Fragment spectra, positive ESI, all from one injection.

add_spectrum(title="S1", precursor=403.2196, precursor_charge="1+", peak_mz=[51.9014, 53.9306, 63.0374, 70.0655, 72.0810, 84.0811, 86.0965, 87.1001, 110.0718, 116.0710, 132.9776, 156.0010, 187.1082, 189.1237, 200.0934, 201.1239, 215.1024, 320.7168, 333.3500, 372.2684], h=[5, 5, 6, 18, 38, 18, 100, 7, 7, 19, 6, 7, 58, 43, 7, 15, 13, 7, 7, 8], assignment=["", "", "", "C4H8N+", "C4H10N+", "C5H10N+", "C5H12N+", "", "C5H8N3+", "C5H10NO2+", "C3HO6+", "", "C8H15N2O3+", "C8H17N2O3+", "", "C9H17N2O3+", "C9H15N2O4+", "", "", ""])
Interpretation: C17H31N4O7+; most likely C17H30N4O7 as [M+H]+. No structure assigned. Likely class: Polypeptides. Estimated probability 0.98. Elutes at 129 s.

add_spectrum(title="S2", precursor=334.2138, precursor_charge="1+", peak_mz=[54.9678, 64.0630, 70.0291, 70.0655, 72.0811, 78.9425, 84.0809, 86.0965, 87.1000, 88.0393, 99.0918, 100.0758, 110.0711, 117.1022, 119.0495, 132.1023, 146.0606, 147.0443, 148.0477, 158.0452, 171.1494, 176.0659, 178.9647, 188.1761, 195.0660, 196.9381, 201.1239, 217.1010, 218.1180, 247.1284, 289.1396, 334.2129], h=[4, 4, 15, 21, 37, 4, 16, 95, 5, 8, 5, 48, 4, 5, 6, 25, 5, 100, 9, 9, 24, 5, 5, 57, 8, 5, 8, 5, 5, 7, 18, 47], assignment=["", "", "C3H4NO+", "C4H8N+", "C4H10N+", "", "C5H10N+", "C5H12N+", "", "C3H6NO2+", "C5H11N2+", "C5H10NO+", "C5H8N3+", "C5H13N2O+", "C8H7O+", "C6H14NO2+", "C9H8NO+", "C9H7O2+", "", "", "C9H19N2O+", "", "", "C9H22N3O+", "", "", "C9H17N2O3+", "", "C13H16NO2+", "", "", "precursor"])
Interpretation: C18H28N3O3+; most likely C18H27N3O3 as [M+H]+. No structure assigned. Estimated probability 0.96. Elutes at 130 s.
Possible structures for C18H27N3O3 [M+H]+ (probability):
20% CC(=O)NCCCNCCCCNC(=O)C=Cc1ccc(O)cc1 (in silico)
80% not listed

add_spectrum(title="S3", precursor=415.2194, precursor_charge="1+", peak_mz=[70.0290, 70.0654, 72.0811, 79.0896, 84.0809, 86.0965, 99.0132, 110.0714, 111.0442, 111.8616, 116.0708, 117.0740, 129.0548, 129.1027, 130.0500, 130.0868, 143.1182, 159.1110, 164.0459, 169.0607, 173.0925, 173.1292, 187.0714, 201.1243, 211.1083, 215.1389, 237.7569, 272.1608, 274.0285, 300.1552], h=[6, 44, 24, 6, 14, 100, 4, 9, 5, 5, 92, 6, 8, 6, 10, 5, 10, 5, 6, 16, 32, 7, 30, 11, 5, 7, 5, 6, 5, 7], assignment=["C3H4NO+", "C4H8N+", "C4H10N+", "", "C5H10N+", "C5H12N+", "", "C5H8N3+", "C6H7O2+", "", "C5H10NO2+", "", "C6H9O3+", "C6H13N2O+", "C5H8NO3+", "C6H12NO2+", "C7H15N2O+", "", "C7H6N3O2+", "C7H9N2O3+", "C7H13N2O3+", "C8H17N2O2+", "C7H11N2O4+", "C9H17N2O3+", "C10H15N2O3+", "C10H19N2O3+", "", "C12H22N3O4+", "", "C13H22N3O5+"])
Interpretation: C18H31N4O7+; most likely C18H30N4O7 as [M+H]+. No structure assigned. Estimated probability 0.95. Elutes at 133 s.

add_spectrum(title="S4", precursor=444.2820, precursor_charge="1+", peak_mz=[50.0116, 56.0882, 56.9392, 58.9165, 58.9422, 65.9914, 70.0290, 70.0655, 72.0811, 84.0446, 84.0809, 86.0965, 89.0711, 91.8895, 116.0384, 116.0708, 128.0707, 132.0120, 132.1024, 145.0291, 157.1337, 166.0498, 177.0548, 183.0769, 183.1135, 194.0574, 200.1035, 242.1500, 280.1364, 419.0974], h=[6, 5, 5, 6, 5, 6, 6, 21, 12, 7, 27, 100, 30, 14, 6, 23, 12, 6, 15, 8, 9, 17, 26, 27, 8, 7, 59, 7, 6, 7], assignment=["", "", "", "", "", "", "C3H4NO+", "C4H8N+", "C4H10N+", "C4H6NO+", "C5H10N+", "C5H12N+", "C3H9N2O+", "", "", "C5H10NO2+", "C6H10NO2+", "", "C6H14NO2+", "C9H5O2+", "C8H17N2O+", "C8H8NO3+", "C10H9O3+", "C8H11N2O3+", "C9H15N2O2+", "", "C8H14N3O3+", "C11H20N3O3+", "", ""])
Interpretation: C20H38N5O6+; most likely C20H37N5O6 as [M+H]+. No structure assigned. Estimated probability 0.91. Elutes at 149 s.

add_spectrum(title="S5", precursor=391.1478, precursor_charge="1+", peak_mz=[56.0499, 57.0704, 70.0655, 71.0858, 74.0602, 84.0809, 86.0966, 91.8893, 105.0337, 106.0370, 116.0710, 120.0810, 149.0235, 150.0269, 167.0342, 169.1336, 179.0705, 197.0812, 233.1317, 303.1314, 391.1476], h=[2, 9, 7, 13, 3, 2, 4, 2, 14, 2, 2, 3, 100, 9, 6, 3, 8, 4, 4, 13, 29], assignment=["", "C4H9+", "C4H8N+", "C5H11+", "", "", "", "", "C7H5O+", "", "", "", "C8H5O3+", "", "C8H7O4+", "", "C10H11O3+", "", "", "C14H20N2NaO4+ (C3H4O3 lost)", "precursor"])
Interpretation: C17H24N2NaO7+; most likely C17H24N2O7 as [M+Na]+. No structure assigned. Likely class: Carboxylic acids and derivatives. This ion alone may not settle the call. Estimated probability 0.92. Elutes at 151 s.

add_spectrum(title="S6", precursor=280.1178, precursor_charge="1+", peak_mz=[56.0389, 72.9094, 86.0966, 91.8891, 91.9206, 145.0286, 149.0236, 157.8063, 177.0549, 178.0584, 263.1811], h=[3, 3, 6, 10, 3, 28, 8, 4, 100, 15, 3], assignment=["", "", "C5H12N+", "", "", "C9H5O2+", "C8H5O3+", "", "C10H9O3+", "", ""])
Interpretation: Composition C14H18NO5+; not identified further. Estimated probability 0.96. Elutes at 163 s.

add_spectrum(title="S7", precursor=564.3594, precursor_charge="1+", peak_mz=[70.0655, 86.0965, 87.0441, 89.0598, 90.0631, 103.0390, 116.0710, 120.0810, 133.0861, 134.0897, 161.2034, 177.1121, 225.8775, 394.0964, 439.8268, 533.3709], h=[12, 9, 12, 100, 6, 4, 5, 6, 57, 7, 4, 10, 4, 4, 5, 4], assignment=["", "", "C4H7O2+", "C4H9O2+", "", "C4H7O3+", "", "", "C6H13O3+", "", "", "C8H17O4+", "", "", "", ""])
Interpretation: Composition C24H54NO13+; not identified further. Likely class: Organooxygen compounds. Estimated probability 1.00. Elutes at 163 s.

add_spectrum(title="S8", precursor=328.1871, precursor_charge="1+", peak_mz=[50.9115, 66.0482, 72.0810, 86.0965, 87.1000, 99.0917, 127.0869, 132.1023, 134.0968, 135.1001, 145.0069, 155.0816, 176.8689, 184.0557, 197.0926, 197.1290, 198.0961, 221.1285, 239.1390, 240.1431, 245.0347, 264.8739, 310.1765, 311.1022], h=[2, 3, 3, 100, 4, 4, 28, 21, 45, 8, 3, 8, 3, 3, 62, 10, 4, 5, 43, 4, 3, 5, 3, 5], assignment=["", "", "", "C5H12N+", "", "C5H11N2+", "C6H11N2O+", "C6H14NO2+", "C9H12N+", "", "", "C7H11N2O2+", "", "", "C9H13N2O3+", "C10H17N2O2+", "", "C12H17N2O2+", "C12H19N2O3+ (C3H7NO2 lost)", "", "", "", "", ""])
Interpretation: C15H26N3O5+ fits the precursor and fragments; [M+H]+ of C15H25N3O5. Structure not assigned. Elutes at 171 s.

add_spectrum(title="S9", precursor=463.2917, precursor_charge="1+", peak_mz=[70.0655, 85.0286, 86.0965, 120.0810, 121.0846, 199.1810, 227.1757, 237.1233, 287.0560, 323.6878, 329.6888], h=[8, 7, 96, 100, 10, 49, 11, 54, 14, 6, 7], assignment=["C4H8N+", "C4H5O2+", "C5H12N+", "C8H10N+", "", "C11H23N2O+", "C12H23N2O2+", "C12H17N2O3+", "", "", ""])
Interpretation: C24H39N4O5+; most likely C24H38N4O5 as [M+H]+. No structure assigned. Likely class: Polypeptides. Estimated probability 0.97. Elutes at 178 s.
Possible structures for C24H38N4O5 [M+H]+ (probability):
18% CC(C)CC(N)C(=O)NC(CC(C)C)C(=O)NC(C)C(=O)NC(Cc1ccccc1)C(=O)O
3% CCC(C)C(NC(=O)C(N)CC(C)C)C(=O)NC(C)C(=O)NC(Cc1ccccc1)C(=O)O (in silico)
79% not listed

add_spectrum(title="S10", precursor=466.2617, precursor_charge="1+", peak_mz=[81.0699, 93.0699, 95.0855, 105.0700, 107.0856, 109.1013, 119.0859, 121.1015, 126.0222, 131.0859, 133.1015, 135.1172, 145.1015, 147.1169, 149.1327, 157.1011, 159.1168, 161.1326, 171.1171, 173.1329, 175.1484, 185.1327, 187.1484, 199.1486, 211.1484, 215.1430, 279.2105, 281.2264, 295.2423, 299.2368, 305.2263, 323.2371, 324.2405, 341.2477, 448.2514, 466.2630], h=[4, 6, 6, 6, 5, 6, 5, 7, 100, 5, 5, 4, 6, 7, 4, 4, 10, 9, 4, 6, 5, 5, 3, 5, 4, 7, 4, 18, 8, 4, 9, 21, 6, 7, 6, 7], assignment=["C6H9+", "C7H9+", "C7H11+", "C8H9+", "C8H11+", "C8H13+", "C9H11+", "C9H13+", "C2H8NO3S+", "C10H11+", "C10H13+", "C10H15+", "C11H13+", "C11H15+", "C11H17+", "C12H13+", "C12H15+", "C12H17+", "", "C13H17+", "C13H19+", "C14H17+", "", "C15H19+", "C16H19+", "C15H19O+", "C21H27+", "C21H29+", "C22H31+", "C21H31O+", "C23H29+", "C23H31O+", "", "C23H33O2+", "C25H38NO4S+ (H2O lost)", "precursor"])
Interpretation: Composition C25H40NO5S+; not identified further. Likely class: Steroids and steroid derivatives. Estimated probability 0.99. Elutes at 184 s.

add_spectrum(title="S11", precursor=482.3113, precursor_charge="1+", peak_mz=[76.0396, 81.0701, 85.0649, 93.0700, 95.0857, 106.0501, 121.1015, 145.1016, 147.1171, 157.1012, 158.0814, 159.1170, 169.1015, 183.1173, 197.1334, 199.1487, 209.1327, 210.1360, 211.1486, 223.1484, 225.1639, 227.1432, 235.1483, 237.1643, 249.1640, 253.1587, 261.1638, 317.2266, 318.2299, 335.2371, 336.2407, 353.2478, 410.2689, 411.2727, 428.2798, 429.2828], h=[45, 8, 9, 6, 11, 5, 6, 6, 5, 12, 16, 10, 6, 6, 12, 14, 27, 5, 10, 9, 8, 23, 19, 5, 6, 16, 6, 44, 12, 100, 27, 14, 39, 15, 29, 9], assignment=["C2H6NO2+", "C6H9+", "C5H9O+", "C7H9+", "C7H11+", "C3H8NO3+", "C9H13+", "C11H13+", "C11H15+", "C12H13+", "C7H12NO3+", "C12H15+", "C13H13+", "C14H15+", "C15H17+", "C15H19+", "C16H17+", "", "C16H19+", "C17H19+", "C17H21+", "C16H19O+", "C18H19+", "C18H21+", "C19H21+", "C18H21O+", "C20H21+", "C24H29+", "", "C24H31O+", "", "C24H33O2+", "C26H36NO3+ (H8O4 lost)", "", "C26H38NO4+ (3 H2O lost)", ""])
Interpretation: C26H44NO7+; most likely C26H43NO7 as [M+H]+. No structure assigned. Likely class: Steroids and steroid derivatives. Estimated probability 0.95. Elutes at 193 s.
Possible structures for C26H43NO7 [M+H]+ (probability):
6% CC(CCC(=O)NCC(=O)O)C1CCC2C3C(O)CC4C(O)C(O)CCC4(C)C3CC(O)C12C
5% CC(CCC(=O)NCC(=O)O)C1CCC2C3C(O)C(O)C4CC(O)CCC4(C)C3CC(O)C12C (in silico)
3% CC(CCC(=O)NCC(=O)O)C1CCC2C3C(O)CC4CC(O)CC(O)C4(C)C3CC(O)C12C (in silico)
86% not listed

add_spectrum(title="S12", precursor=499.3375, precursor_charge="1+", peak_mz=[76.0396, 85.0649, 91.8880, 93.0700, 95.0856, 110.0271, 126.0222, 128.0181, 143.0856, 145.1015, 157.1011, 158.0813, 159.1171, 183.1172, 197.1332, 199.1490, 209.1328, 211.1486, 223.1480, 225.1639, 227.1433, 235.1484, 253.1586, 291.2108, 317.2262, 318.2296, 335.2372, 336.2407, 353.2484, 354.2505, 410.2690, 411.2728, 428.2809, 429.2828, 446.2906, 464.3024], h=[33, 9, 9, 9, 15, 9, 18, 16, 7, 8, 17, 23, 11, 8, 15, 7, 31, 18, 9, 11, 22, 19, 20, 8, 45, 15, 100, 34, 22, 7, 60, 23, 45, 14, 15, 12], assignment=["C2H6NO2+", "C5H9O+", "", "C7H9+", "C7H11+", "", "", "", "C11H11+", "C11H13+", "C12H13+", "C7H12NO3+", "C12H15+", "C14H15+", "C15H17+", "C15H19+", "C16H17+", "C16H19+", "C17H19+", "C17H21+", "C16H19O+", "C18H19+", "C18H21O+", "", "", "", "C24H31O+", "", "C24H33O2+", "", "C26H36NO3+ (H11NO4 lost)", "", "C26H38NO4+ (H9NO3 lost)", "", "C26H40NO5+ (2 H2O + NH3 lost)", "C26H42NO6+ (H2O + NH3 lost)"])
Interpretation: C26H47N2O7+; most likely C26H43NO7 as [M+NH4]+. No structure assigned. Likely class: Steroids and steroid derivatives. Estimated probability 0.98. Elutes at 193 s.

add_spectrum(title="S13", precursor=478.2621, precursor_charge="1+", peak_mz=[81.0701, 93.0700, 95.0856, 105.0701, 107.0857, 109.1014, 119.0858, 121.1014, 126.0222, 131.0859, 133.1017, 135.1171, 145.1015, 147.1171, 149.1326, 157.1013, 159.1169, 161.1327, 171.1169, 173.1327, 185.1328, 197.1328, 199.1487, 203.1799, 208.0642, 209.1329, 211.1483, 213.1642, 225.1641, 253.1951, 271.2056, 307.2422, 325.2527, 335.2372, 337.2529, 353.2473], h=[12, 8, 15, 10, 11, 10, 7, 8, 100, 8, 7, 10, 12, 15, 7, 10, 18, 12, 8, 9, 8, 8, 9, 8, 7, 7, 8, 8, 7, 23, 9, 18, 10, 17, 12, 8], assignment=["C6H9+", "C7H9+", "C7H11+", "C8H9+", "C8H11+", "C8H13+", "C9H11+", "C9H13+", "C2H8NO3S+", "C10H11+", "C10H13+", "C10H15+", "C11H13+", "C11H15+", "C11H17+", "C12H13+", "C12H15+", "C12H17+", "C13H15+", "C13H17+", "C14H17+", "C15H17+", "C15H19+", "C15H23+", "C7H14NO4S+", "C16H17+", "C16H19+", "C16H21+", "C17H21+", "C19H25+", "C19H27O+", "C23H31+", "C23H33O+", "C24H31O+", "C24H33O+", "C24H33O2+"])
Interpretation: Composition C26H40NO5S+; not identified further. Likely class: Steroids and steroid derivatives. Possibly formed in the source. Estimated probability 1.00. Elutes at 205 s.

add_spectrum(title="S14", precursor=542.3157, precursor_charge="1+", peak_mz=[81.0701, 85.0649, 88.0394, 89.0428, 95.0856, 105.0700, 106.0323, 107.0857, 109.1014, 121.1014, 134.0272, 142.0501, 145.1014, 147.1171, 149.1327, 152.0378, 153.0415, 159.1170, 161.1325, 173.1326, 175.1484, 185.1328, 199.1488, 223.1483, 227.1430, 309.2582, 319.2422, 320.2455, 337.2527, 338.2562, 355.2633, 356.2669, 424.2847, 442.2953, 443.2984, 460.3060], h=[3, 7, 100, 4, 5, 3, 12, 3, 3, 2, 3, 4, 3, 5, 2, 61, 3, 8, 5, 3, 2, 3, 4, 3, 3, 4, 13, 3, 30, 9, 16, 5, 7, 16, 6, 3], assignment=["", "C5H9O+", "C3H6NO2+", "", "C7H11+", "", "C3H8NOS+", "", "", "", "", "", "", "C11H15+", "", "C4H10NO3S+", "", "C12H15+", "C12H17+", "", "", "", "", "", "", "", "", "", "", "", "C24H35O2+", "", "C27H38NO3+", "C27H40NO4+", "", ""])
Interpretation: C28H48NO7S+; most likely C28H47NO7S as [M+H]+. No structure assigned. Likely class: Steroids and steroid derivatives. Estimated probability 0.92. Elutes at 207 s.

add_spectrum(title="S15", precursor=353.2478, precursor_charge="1+", peak_mz=[55.0547, 81.0700, 83.0857, 93.0700, 95.0856, 101.0597, 105.0699, 107.0856, 119.0858, 121.1015, 131.0858, 143.0858, 145.1015, 147.1170, 157.1013, 159.1170, 169.1015, 171.1169, 183.1171, 185.1329, 197.1335, 199.1485, 209.1325, 211.1483, 213.1639, 225.1639, 235.1484, 245.1537, 252.1873, 253.1591, 271.1701, 297.1849, 317.2263, 335.2369, 336.2401, 353.2476], h=[5, 12, 4, 8, 10, 5, 7, 6, 5, 5, 9, 9, 15, 5, 23, 18, 5, 8, 5, 7, 11, 5, 5, 10, 5, 8, 8, 6, 7, 7, 9, 5, 10, 16, 7, 100], assignment=["C4H7+", "C6H9+", "C6H11+", "C7H9+", "C7H11+", "C5H9O2+", "C8H9+", "C8H11+", "C9H11+", "C9H13+", "C10H11+", "C11H11+", "C11H13+", "C11H15+", "C12H13+", "C12H15+", "C13H13+", "C13H15+", "C14H15+", "C14H17+", "C15H17+", "C15H19+", "C16H17+", "C16H19+", "C16H21+", "C17H21+", "C18H19+", "C16H21O2+", "C19H24+•", "C18H21O+", "C18H23O2+ (C6H10 lost)", "C20H25O2+ (C4H8 lost)", "C24H29+ (2 H2O lost)", "C24H31O+ (H2O lost)", "", "precursor"])
Interpretation: Composition C24H33O2+; not identified further. Likely class: Steroids and steroid derivatives. Estimated probability 0.99. Elutes at 209 s.

add_spectrum(title="S16", precursor=498.3238, precursor_charge="1+", peak_mz=[81.0700, 90.0373, 95.0856, 98.0601, 106.0500, 107.0857, 108.0479, 109.0513, 119.0857, 126.0222, 145.1014, 147.1172, 159.1169, 161.1325, 173.1327, 185.1328, 199.1487, 209.1329, 211.1481, 255.2106, 309.2581, 319.2421, 335.2367, 337.2530, 338.2567, 380.2941, 398.3053, 399.3087, 416.3159, 417.3196, 434.3264, 435.3292, 462.2669, 462.3030, 463.3064, 480.3140], h=[4, 12, 4, 4, 3, 3, 100, 3, 3, 18, 3, 5, 7, 6, 5, 4, 5, 3, 4, 8, 5, 6, 4, 9, 3, 3, 20, 7, 18, 5, 16, 4, 3, 11, 3, 4], assignment=["", "C3H8NS+", "C7H11+", "", "", "", "C3H10NOS+", "", "", "C2H8NO3S+", "", "C11H15+", "C12H15+", "C12H17+", "C13H17+", "", "C15H19+", "", "", "C19H27+", "", "C24H31+", "C24H31O+", "C24H33O+", "", "", "C26H40NO2+", "", "C26H42NO3+ (CH6O2S lost)", "", "C26H44NO4+ (CH4OS lost)", "", "", "C27H44NO3S+ (2 H2O lost)", "", ""])
Interpretation: C27H48NO5S+; most likely C27H47NO5S as [M+H]+. No structure assigned. Likely class: Steroids and steroid derivatives. Estimated probability 0.92. Elutes at 212 s.
Possible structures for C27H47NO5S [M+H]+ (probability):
19% CC(CCC(=O)NCCS(C)=O)C1CCC2C3C(O)CC4CC(O)CCC4(C)C3CC(O)C12C
11% CC(CCC(=O)NCCS(C)=O)C1CCC2C3C(O)C(O)C4CC(O)CCC4(C)C3CCC12C (in silico)
70% not listed

add_spectrum(title="S17", precursor=494.3111, precursor_charge="1+", peak_mz=[60.0449, 81.0702, 88.0396, 93.0701, 95.0856, 98.0603, 106.0501, 107.0859, 108.0482, 109.1013, 121.1017, 126.0225, 131.0862, 133.1017, 145.1020, 147.1174, 157.1015, 159.1173, 175.1124, 185.1333, 197.1334, 199.1491, 209.1332, 211.1487, 253.1957, 269.1904, 307.2420, 317.2266, 322.2379, 325.2530, 326.2563, 335.2370, 336.2414, 353.2480, 432.3117, 458.2906], h=[20, 22, 21, 18, 61, 25, 36, 21, 23, 29, 26, 24, 16, 19, 17, 22, 22, 24, 17, 18, 23, 23, 26, 21, 22, 23, 70, 34, 41, 55, 18, 100, 18, 73, 18, 17], assignment=["C2H6NO+", "C6H9+", "C3H6NO2+", "C7H9+", "C7H11+", "C5H8NO+", "C3H8NO3+", "C8H11+", "", "C8H13+", "C9H13+", "", "C10H11+", "C10H13+", "C11H13+", "C11H15+", "C12H13+", "C12H15+", "C12H15O+", "C14H17+", "C15H17+", "C15H19+", "C16H17+", "C16H19+", "C19H25+", "C19H25O+", "", "C24H29+", "C19H32NO3+", "C23H33O+", "", "C24H31O+", "", "C24H33O2+", "C26H42NO4+ (CH2O3 lost)", "C27H40NO5+ (2 H2O lost)"])
Interpretation: Composition C27H44NO7+; not identified further. Likely class: Steroids and steroid derivatives. Estimated probability 1.00. Elutes at 213 s.

add_spectrum(title="S18", precursor=482.3109, precursor_charge="1+", peak_mz=[76.0396, 81.0700, 85.0648, 91.8886, 95.0856, 119.0858, 121.1014, 131.0858, 145.1016, 147.1174, 157.1012, 158.0815, 183.1171, 197.1333, 199.1488, 209.1327, 210.1359, 211.1481, 223.1484, 225.1639, 227.1433, 235.1480, 253.1590, 261.1636, 317.2269, 318.2313, 335.2370, 336.2405, 337.2526, 353.2473, 410.2697, 411.2713, 412.2858, 428.2797, 429.2833, 430.2955], h=[43, 11, 7, 9, 11, 8, 13, 6, 14, 7, 8, 34, 7, 12, 20, 19, 9, 9, 6, 16, 22, 16, 22, 6, 26, 7, 100, 36, 7, 16, 30, 8, 12, 43, 14, 10], assignment=["C2H6NO2+", "C6H9+", "C5H9O+", "", "C7H11+", "C9H11+", "C9H13+", "C10H11+", "C11H13+", "C11H15+", "C12H13+", "C7H12NO3+", "C14H15+", "C15H17+", "C15H19+", "C16H17+", "", "C16H19+", "C17H19+", "C17H21+", "C16H19O+", "C18H19+", "C18H21O+", "C20H21+", "C24H29+", "", "C24H31O+", "", "C24H33O+", "C24H33O2+", "C26H36NO3+ (H8O4 lost)", "", "", "C26H38NO4+ (3 H2O lost)", "", ""])
Interpretation: C26H44NO7+; most likely C26H43NO7 as [M+H]+. No structure assigned. Likely class: Steroids and steroid derivatives. Estimated probability 0.95. Elutes at 213 s.
Possible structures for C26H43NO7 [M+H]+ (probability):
6% CC(CCC(=O)NCC(=O)O)C1CCC2C3C(O)CC4C(O)C(O)CCC4(C)C3CC(O)C12C
5% CC(CCC(=O)NCC(=O)O)C1CCC2C3C(O)C(O)C4CC(O)CCC4(C)C3CC(O)C12C (in silico)
3% CC(CCC(=O)NCC(=O)O)C1CCC2C3C(O)CC4CC(O)CC(O)C4(C)C3CC(O)C12C (in silico)
86% not listed

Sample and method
Organism or sample type: Mus musculus
MS platform: Q Exactive
Material: feces
Data set: Mono-Colonized GF Reporter Mice
Repository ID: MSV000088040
